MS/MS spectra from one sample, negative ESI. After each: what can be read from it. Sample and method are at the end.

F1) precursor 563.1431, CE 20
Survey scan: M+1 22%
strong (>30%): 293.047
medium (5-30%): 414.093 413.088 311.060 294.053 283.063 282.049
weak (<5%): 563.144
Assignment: Ion C26H27O14-, likely [M-H]- of C26H28O14; structure open. Eluted at 0.2 min.
Candidates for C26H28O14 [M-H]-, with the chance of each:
- O=c1cc(-c2ccc(O)cc2)oc2c(C3OC(CO)C(O)C(O)C3OC3OCC(O)C(O)C3O)c(O)cc(O)c12, p=10%
- O=c1cc(-c2ccc(O)cc2)oc2c(C3OC(CO)C(O)C(O)C3OC3OC(CO)C(O)C3O)c(O)cc(O)c12, p=9%
- other, p=81%
Peaks:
- m/z 563.144 C26H27O14- precursor
- m/z 413.088 C21H17O9-
- m/z 311.060 C10H15O11-
- m/z 293.047 C17H9O5-
- m/z 283.063 C16H11O5-

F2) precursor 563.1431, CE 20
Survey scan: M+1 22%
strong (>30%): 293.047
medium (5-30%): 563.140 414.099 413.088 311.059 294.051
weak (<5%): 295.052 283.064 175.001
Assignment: Ion C26H27O14-, likely [M-H]- of C26H28O14; structure open. Class: Flavonoids. Eluted at 0.2 min.
Candidates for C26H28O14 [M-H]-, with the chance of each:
- O=c1cc(-c2ccc(O)cc2)oc2c(C3OC(CO)C(O)C(O)C3OC3OCC(O)C(O)C3O)c(O)cc(O)c12, p=10%
- O=c1cc(-c2ccc(O)cc2)oc2c(C3OC(CO)C(O)C(O)C3OC3OC(CO)C(O)C3O)c(O)cc(O)c12, p=9%
- other, p=81%
Peaks:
- m/z 563.140 C26H27O14- precursor
- m/z 413.088 C21H17O9-
- m/z 311.059 C17H11O6-
- m/z 293.047 C17H9O5-

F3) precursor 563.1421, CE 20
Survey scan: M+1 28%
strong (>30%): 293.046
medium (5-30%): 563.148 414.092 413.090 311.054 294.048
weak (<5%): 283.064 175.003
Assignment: Ion C26H27O14-, likely [M-H]- of C26H28O14; structure open. Eluted at 0.2 min.
Candidates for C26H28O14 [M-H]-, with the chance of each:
- O=c1cc(-c2ccc(O)cc2)oc2c(C3OC(CO)C(O)C(O)C3OC3OCC(O)C(O)C3O)c(O)cc(O)c12, p=10%
- O=c1cc(-c2ccc(O)cc2)oc2c(C3OC(CO)C(O)C(O)C3OC3OC(CO)C(O)C3O)c(O)cc(O)c12, p=9%
- other, p=81%
Peaks:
- m/z 413.090 C21H17O9-
- m/z 311.054 C17H11O6-
- m/z 293.046 C17H9O5-

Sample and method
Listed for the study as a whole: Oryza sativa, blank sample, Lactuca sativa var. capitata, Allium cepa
Mass spectrometer: Waters Xevo G2 Q-Tof
This injection: organism: Basella alba; growth med: soil (promix and vermiculite); tissue: leaf, stem
Dataset: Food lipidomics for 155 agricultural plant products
